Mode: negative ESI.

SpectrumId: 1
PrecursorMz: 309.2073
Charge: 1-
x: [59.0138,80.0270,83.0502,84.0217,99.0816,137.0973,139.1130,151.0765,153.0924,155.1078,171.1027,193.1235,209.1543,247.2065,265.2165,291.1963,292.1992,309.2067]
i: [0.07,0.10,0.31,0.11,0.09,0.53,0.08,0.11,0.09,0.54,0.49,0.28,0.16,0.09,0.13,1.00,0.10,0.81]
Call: Composition C18H29O4-; not identified further. CE 27.5.
Annotated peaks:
59.0138 C2H3O2-
83.0502 C5H7O-
99.0816 C6H11O-
137.0973 C9H13O-
139.1130 C9H15O-
151.0765 C9H11O2-
153.0924 C9H13O2-
155.1078 C9H15O2-
171.1027 C9H15O3-
193.1235 C12H17O2-
209.1543 C13H21O2-
247.2065 C17H27O- loss of CH2O3
291.1963 C18H27O3- loss of H2O
309.2067 C18H29O4- precursor

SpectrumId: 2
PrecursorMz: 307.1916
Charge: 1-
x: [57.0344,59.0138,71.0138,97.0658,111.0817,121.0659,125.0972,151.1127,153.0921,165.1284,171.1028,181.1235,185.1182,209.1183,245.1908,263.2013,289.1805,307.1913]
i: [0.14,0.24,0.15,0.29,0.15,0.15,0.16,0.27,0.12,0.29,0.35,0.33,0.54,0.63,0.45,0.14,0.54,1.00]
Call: Composition C18H27O4-; not identified further. CE 27.5.
Annotated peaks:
57.0344 C3H5O-
59.0138 C2H3O2-
71.0138 C3H3O2-
97.0658 C6H9O-
111.0817 C7H11O-
121.0659 C8H9O-
125.0972 C8H13O-
151.1127 C10H15O-
153.0921 C9H13O2-
165.1284 C11H17O-
171.1028 C9H15O3-
181.1235 C11H17O2-
185.1182 C10H17O3-
209.1183 C12H17O3- loss of C6H10O
245.1908 C17H25O- loss of CH2O3
263.2013 C17H27O2- loss of CO2
307.1913 C18H27O4- precursor

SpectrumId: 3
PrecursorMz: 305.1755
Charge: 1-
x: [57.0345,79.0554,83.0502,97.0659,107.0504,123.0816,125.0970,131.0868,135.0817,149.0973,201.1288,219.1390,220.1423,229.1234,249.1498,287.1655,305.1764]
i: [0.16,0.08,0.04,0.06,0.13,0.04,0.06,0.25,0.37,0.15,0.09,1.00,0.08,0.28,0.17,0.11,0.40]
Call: Ion C18H25O4-, likely [M-H]- of C18H26O4; structure open. CE 27.5.
Annotated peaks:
57.0345 C3H5O-
79.0554 C6H7-
83.0502 C5H7O-
97.0659 C6H9O-
107.0504 C7H7O-
123.0816 C8H11O-
125.0970 C8H13O-
131.0868 C10H11-
135.0817 C9H11O-
149.0973 C10H13O-
201.1288 C14H17O-
219.1390 C14H19O2- loss of C4H6O2
229.1234 C15H17O2- loss of C3H8O2
249.1498 C15H21O3- loss of C3H4O
287.1655 C18H23O3- loss of H2O
305.1764 C18H25O4- precursor

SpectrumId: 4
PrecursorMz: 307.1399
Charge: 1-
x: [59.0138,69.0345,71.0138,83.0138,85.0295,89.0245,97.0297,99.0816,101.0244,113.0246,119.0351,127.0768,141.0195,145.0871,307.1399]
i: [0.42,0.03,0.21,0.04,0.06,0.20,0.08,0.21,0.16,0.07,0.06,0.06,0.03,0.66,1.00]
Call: Composition C13H23O8-; not identified further. Class: Fatty Acyls. CE 27.5.
Annotated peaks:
59.0138 C2H3O2-
69.0345 C4H5O-
71.0138 C3H3O2-
83.0138 C4H3O2-
85.0295 C4H5O2-
89.0245 C3H5O3-
97.0297 C5H5O2-
99.0816 C6H11O-
101.0244 C4H5O3-
113.0246 C5H5O3-
119.0351 C4H7O4-
127.0768 C7H11O2-
141.0195 C6H5O4-
145.0871 C7H13O3-
307.1399 C13H23O8- precursor

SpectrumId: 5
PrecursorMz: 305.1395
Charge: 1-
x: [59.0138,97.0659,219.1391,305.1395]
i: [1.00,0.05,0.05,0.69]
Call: Composition C17H21O5-; not identified further. Class: Prenol lipids. CE 27.5.
Possible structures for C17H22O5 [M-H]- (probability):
C=C1CCC(OC(C)=O)C2(C)CC3(O)OC(=O)C(C)=C3CC12, p=0.10
C=C1C(=O)OC2C3C(C)=CCC(OC(C)=O)C3(C)CCC12O, p=0.04
other, p=0.86
Annotated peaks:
59.0138 C2H3O2-
97.0659 C6H9O-
219.1391 C14H19O2- loss of C3H2O3
305.1395 C17H21O5- precursor

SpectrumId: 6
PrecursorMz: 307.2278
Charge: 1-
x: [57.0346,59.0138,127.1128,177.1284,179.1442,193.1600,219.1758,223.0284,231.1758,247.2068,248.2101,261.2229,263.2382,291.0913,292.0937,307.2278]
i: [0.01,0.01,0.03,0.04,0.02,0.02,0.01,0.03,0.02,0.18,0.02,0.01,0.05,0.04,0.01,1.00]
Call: Composition C19H31O3-; not identified further. CE 27.5.
Annotated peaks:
57.0346 C3H5O-
59.0138 C2H3O2-
127.1128 C8H15O-
177.1284 C12H17O-
179.1442 C12H19O-
193.1600 C13H21O-
219.1758 C15H23O- loss of C4H8O2
231.1758 C16H23O- loss of C3H8O2
247.2068 C17H27O- loss of C2H4O2
261.2229 C18H29O- loss of CH2O2
263.2382 C18H31O- loss of CO2
307.2278 C19H31O3- precursor

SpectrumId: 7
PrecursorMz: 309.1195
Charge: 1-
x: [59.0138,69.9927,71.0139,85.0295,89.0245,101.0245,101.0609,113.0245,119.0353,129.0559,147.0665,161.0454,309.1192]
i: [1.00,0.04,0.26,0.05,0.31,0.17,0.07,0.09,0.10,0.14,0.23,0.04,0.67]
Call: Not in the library, but it fragments like Trehalose (OCC1OC(OC2OC(CO)C(O)C(O)C2O)C(O)C(O)C1O) offset by -31.9898 = -O2. (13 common, 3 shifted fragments) Likely C12H22O9, observed as [M-H]-. Most simply two oxygens fewer, position undetermined. The link is tentative. CE 27.5.
Annotated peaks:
59.0138 C2H3O2-
71.0139 C3H3O2-
85.0295 C4H5O2-
89.0245 C3H5O3-
101.0245 C4H5O3-
113.0245 C5H5O3-
119.0353 C4H7O4-
129.0559 C6H9O3-
147.0665 C6H11O4-
161.0454 C6H9O5-
309.1192 C12H21O9- precursor

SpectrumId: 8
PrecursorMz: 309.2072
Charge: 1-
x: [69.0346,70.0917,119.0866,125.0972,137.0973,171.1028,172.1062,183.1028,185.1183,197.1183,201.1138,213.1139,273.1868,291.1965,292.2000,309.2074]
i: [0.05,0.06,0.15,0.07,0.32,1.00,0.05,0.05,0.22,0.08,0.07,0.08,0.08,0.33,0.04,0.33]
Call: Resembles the [M-H]- spectrum of FA 18:2;O3 (m/z 327.2177); the precursor differs by -H2O. 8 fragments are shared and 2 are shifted. That gives C18H29O4-. Treat the relationship as a lead only. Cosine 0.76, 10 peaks. CE 27.5.
Annotated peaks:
69.0346 C4H5O-
119.0866 C9H11-
125.0972 C8H13O-
137.0973 C9H13O-
171.1028 C9H15O3-
183.1028 C10H15O3-
185.1183 C10H17O3-
201.1138 C10H17O4-
213.1139 C11H17O4- loss of C7H12
273.1868 C18H25O2- loss of 2 H2O
291.1965 C18H27O3- loss of H2O
309.2074 C18H29O4- precursor

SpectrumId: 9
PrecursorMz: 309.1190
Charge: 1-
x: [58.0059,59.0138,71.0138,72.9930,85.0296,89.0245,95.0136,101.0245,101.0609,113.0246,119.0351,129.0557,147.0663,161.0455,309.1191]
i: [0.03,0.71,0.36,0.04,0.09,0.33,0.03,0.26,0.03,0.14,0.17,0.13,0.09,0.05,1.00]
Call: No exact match. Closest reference: Trehalose, OCC1OC(OC2OC(CO)C(O)C(O)C2O)C(O)C(O)C1O ([M-H]- 341.1089), shifted by -31.9898 (-O2). 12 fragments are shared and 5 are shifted. Formula C12H22O9, [M-H]-. Likely change: two oxygens fewer. CE 27.5.
Annotated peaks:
59.0138 C2H3O2-
71.0138 C3H3O2-
72.9930 C2HO3-
85.0296 C4H5O2-
89.0245 C3H5O3-
95.0136 C5H3O2-
101.0245 C4H5O3-
113.0246 C5H5O3-
119.0351 C4H7O4-
129.0557 C6H9O3-
147.0663 C6H11O4-
161.0455 C6H9O5-
309.1191 C12H21O9- precursor

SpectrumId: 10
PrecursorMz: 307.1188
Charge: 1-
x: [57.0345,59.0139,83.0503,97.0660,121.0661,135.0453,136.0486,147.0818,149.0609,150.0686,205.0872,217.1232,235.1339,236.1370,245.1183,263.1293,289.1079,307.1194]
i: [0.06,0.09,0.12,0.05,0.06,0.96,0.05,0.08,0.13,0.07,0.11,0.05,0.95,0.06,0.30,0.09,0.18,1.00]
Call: Ion C16H19O6-, likely [M-H]- of C16H20O6; structure open. CE 27.5.
Annotated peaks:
57.0345 C3H5O-
59.0139 C2H3O2-
83.0503 C5H7O-
97.0660 C6H9O-
121.0661 C8H9O-
135.0453 C8H7O2-
147.0818 C10H11O-
149.0609 C9H9O2-
205.0872 C12H13O3-
217.1232 C14H17O2- loss of C2H2O4
235.1339 C14H19O3- loss of C2O3
245.1183 C15H17O3- loss of CH2O3
263.1293 C15H19O4- loss of CO2
289.1079 C16H17O5- loss of H2O
307.1194 C16H19O6- precursor

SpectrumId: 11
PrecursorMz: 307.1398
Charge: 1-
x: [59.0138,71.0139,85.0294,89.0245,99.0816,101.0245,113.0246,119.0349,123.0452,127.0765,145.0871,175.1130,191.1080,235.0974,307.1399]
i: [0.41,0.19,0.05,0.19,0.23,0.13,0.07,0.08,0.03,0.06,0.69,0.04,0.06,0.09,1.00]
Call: Ion C13H23O8-, likely [M-H]- of C13H24O8; structure open. Class: Fatty Acyls. CE 27.5.
Annotated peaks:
59.0138 C2H3O2-
71.0139 C3H3O2-
85.0294 C4H5O2-
89.0245 C3H5O3-
99.0816 C6H11O-
101.0245 C4H5O3-
113.0246 C5H5O3-
119.0349 C4H7O4-
123.0452 C7H7O2-
127.0765 C7H11O2-
145.0871 C7H13O3-
175.1130 C12H15O-
191.1080 C12H15O2-
235.0974 C13H15O4- loss of H8O4
307.1399 C13H23O8- precursor

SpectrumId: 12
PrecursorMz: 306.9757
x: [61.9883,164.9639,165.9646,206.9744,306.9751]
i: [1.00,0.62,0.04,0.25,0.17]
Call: Not annotated. CE 27.5.

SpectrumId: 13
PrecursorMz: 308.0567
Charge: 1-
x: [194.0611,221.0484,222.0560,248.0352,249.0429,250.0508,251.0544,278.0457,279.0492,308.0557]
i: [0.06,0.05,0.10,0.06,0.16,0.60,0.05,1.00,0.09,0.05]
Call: Composition C17H10NO5-; not identified further. CE 27.5.
Annotated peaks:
194.0611 C13H8NO-
222.0560 C14H8NO2- loss of C3H2O3
250.0508 C15H8NO3- loss of C2H2O2
308.0557 C17H10NO5- precursor

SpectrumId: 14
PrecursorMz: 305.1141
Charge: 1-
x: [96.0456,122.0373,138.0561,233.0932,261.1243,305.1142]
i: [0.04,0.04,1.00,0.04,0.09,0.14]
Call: Ion C15H17N2O5-, likely [M-H]- of C15H18N2O5; structure open. CE 27.5.
Annotated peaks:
96.0456 C5H6NO-
138.0561 C7H8NO2-
233.0932 C12H13N2O3- loss of C3H4O2
261.1243 C14H17N2O3- loss of CO2
305.1142 C15H17N2O5- precursor

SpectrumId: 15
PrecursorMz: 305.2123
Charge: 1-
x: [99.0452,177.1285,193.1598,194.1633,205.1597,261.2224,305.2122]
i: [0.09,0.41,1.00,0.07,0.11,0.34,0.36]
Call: Composition C19H29O3-; not identified further. CE 27.5.
Annotated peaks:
99.0452 C5H7O2-
177.1285 C12H17O-
193.1598 C13H21O-
205.1597 C14H21O-
261.2224 C18H29O- loss of CO2
305.2122 C19H29O3- precursor

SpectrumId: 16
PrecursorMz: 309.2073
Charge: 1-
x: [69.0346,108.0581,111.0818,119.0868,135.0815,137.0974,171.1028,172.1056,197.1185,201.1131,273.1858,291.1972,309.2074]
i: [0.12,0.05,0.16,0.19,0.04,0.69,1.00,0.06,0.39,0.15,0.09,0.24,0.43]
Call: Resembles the [M-H]- spectrum of FA 18:2;O3 (m/z 327.2177); the precursor differs by -H2O. (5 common, 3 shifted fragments) That gives C18H29O4-. The scaffold is a hypothesis. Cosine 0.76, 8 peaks. CE 27.5.
Annotated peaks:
69.0346 C4H5O-
119.0868 C9H11-
135.0815 C9H11O-
137.0974 C9H13O-
171.1028 C9H15O3-
201.1131 C10H17O4-
273.1858 C18H25O2- loss of 2 H2O
291.1972 C18H27O3- loss of H2O
309.2074 C18H29O4- precursor

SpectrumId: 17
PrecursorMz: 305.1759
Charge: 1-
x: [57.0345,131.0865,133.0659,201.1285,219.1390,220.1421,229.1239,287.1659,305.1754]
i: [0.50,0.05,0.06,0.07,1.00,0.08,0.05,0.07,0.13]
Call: Ion C18H25O4-, likely [M-H]- of C18H26O4; structure open. CE 27.5.
Annotated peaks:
57.0345 C3H5O-
131.0865 C10H11-
133.0659 C9H9O-
201.1285 C14H17O-
219.1390 C14H19O2- loss of C4H6O2
229.1239 C15H17O2- loss of C3H8O2
287.1659 C18H23O3- loss of H2O
305.1754 C18H25O4- precursor

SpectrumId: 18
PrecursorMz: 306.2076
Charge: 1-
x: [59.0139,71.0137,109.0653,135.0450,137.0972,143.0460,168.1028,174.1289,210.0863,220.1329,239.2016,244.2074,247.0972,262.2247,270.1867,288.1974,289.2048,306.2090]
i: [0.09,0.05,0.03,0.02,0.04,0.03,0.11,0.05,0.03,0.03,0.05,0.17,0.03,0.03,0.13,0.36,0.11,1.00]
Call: Ion C18H28NO3-, likely [M-H]- of C18H29NO3; structure open. CE 27.5.
Possible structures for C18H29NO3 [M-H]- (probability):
CCC=CCC=CC=CC(CCCCCCCC(=O)O)N=O (in silico), p=0.07
10-nitrooctadeca-9,12,15-trienal, CCC=CCC=CCC(=CCCCCCCCC=O)[N+](=O)[O-], p=0.05
9-nitrooctadeca-9,12,15-trienal, CCC=CCC=CCC=C(CCCCCCCC=O)[N+](=O)[O-], p=0.04
other, p=0.84
Annotated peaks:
59.0139 C2H3O2-
71.0137 C3H3O2-
109.0653 C7H9O-
135.0450 C8H7O2-
137.0972 C9H13O-
168.1028 C9H14NO2-
174.1289 C12H16N-
239.2016 C15H27O2- loss of C3HNO
244.2074 C17H26N- loss of CH2O3
270.1867 C18H24NO- loss of 2 H2O
288.1974 C18H26NO2- loss of H2O
289.2048 C18H27NO2-•
306.2090 C18H28NO3- precursor

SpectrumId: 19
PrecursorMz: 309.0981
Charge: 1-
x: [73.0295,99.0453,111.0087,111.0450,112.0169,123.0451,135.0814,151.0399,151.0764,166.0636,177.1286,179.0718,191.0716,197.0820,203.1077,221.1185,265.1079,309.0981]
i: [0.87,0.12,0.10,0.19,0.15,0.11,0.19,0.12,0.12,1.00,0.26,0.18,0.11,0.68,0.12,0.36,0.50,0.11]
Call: Ion C15H17O7-, likely [M-H]- of C15H18O7; structure open. CE 27.5.
Annotated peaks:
73.0295 C3H5O2-
99.0453 C5H7O2-
111.0087 C5H3O3-
111.0450 C6H7O2-
112.0169 C5H4O3-•
123.0451 C7H7O2-
135.0814 C9H11O-
151.0399 C8H7O3-
151.0764 C9H11O2-
166.0636 C9H10O3-•
177.1286 C12H17O-
179.0718 C10H11O3-
191.0716 C11H11O3-
197.0820 C10H13O4-
203.1077 C13H15O2-
221.1185 C13H17O3- loss of C2O4
265.1079 C14H17O5- loss of CO2
309.0981 C15H17O7- precursor

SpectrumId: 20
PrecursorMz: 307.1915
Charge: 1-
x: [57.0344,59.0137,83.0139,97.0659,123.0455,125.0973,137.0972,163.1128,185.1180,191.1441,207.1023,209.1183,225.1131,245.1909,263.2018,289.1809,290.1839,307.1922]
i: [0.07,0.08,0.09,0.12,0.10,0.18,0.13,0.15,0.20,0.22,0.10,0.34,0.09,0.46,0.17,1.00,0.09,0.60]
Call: Composition C18H27O4-; not identified further. CE 27.5.
Annotated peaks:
57.0344 C3H5O-
59.0137 C2H3O2-
83.0139 C4H3O2-
97.0659 C6H9O-
123.0455 C7H7O2-
125.0973 C8H13O-
137.0972 C9H13O-
163.1128 C11H15O-
185.1180 C10H17O3-
191.1441 C13H19O-
207.1023 C12H15O3-
209.1183 C12H17O3- loss of C6H10O
225.1131 C12H17O4- loss of C6H10
245.1909 C17H25O- loss of CH2O3
263.2018 C17H27O2- loss of CO2
289.1809 C18H25O3- loss of H2O
307.1922 C18H27O4- precursor

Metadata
Species named by the depositors: Laurus nobilis
MS platform: Q Exactive
Project: Reference metabolome of Laurus nobilis, several tissues, redundant spectra removed
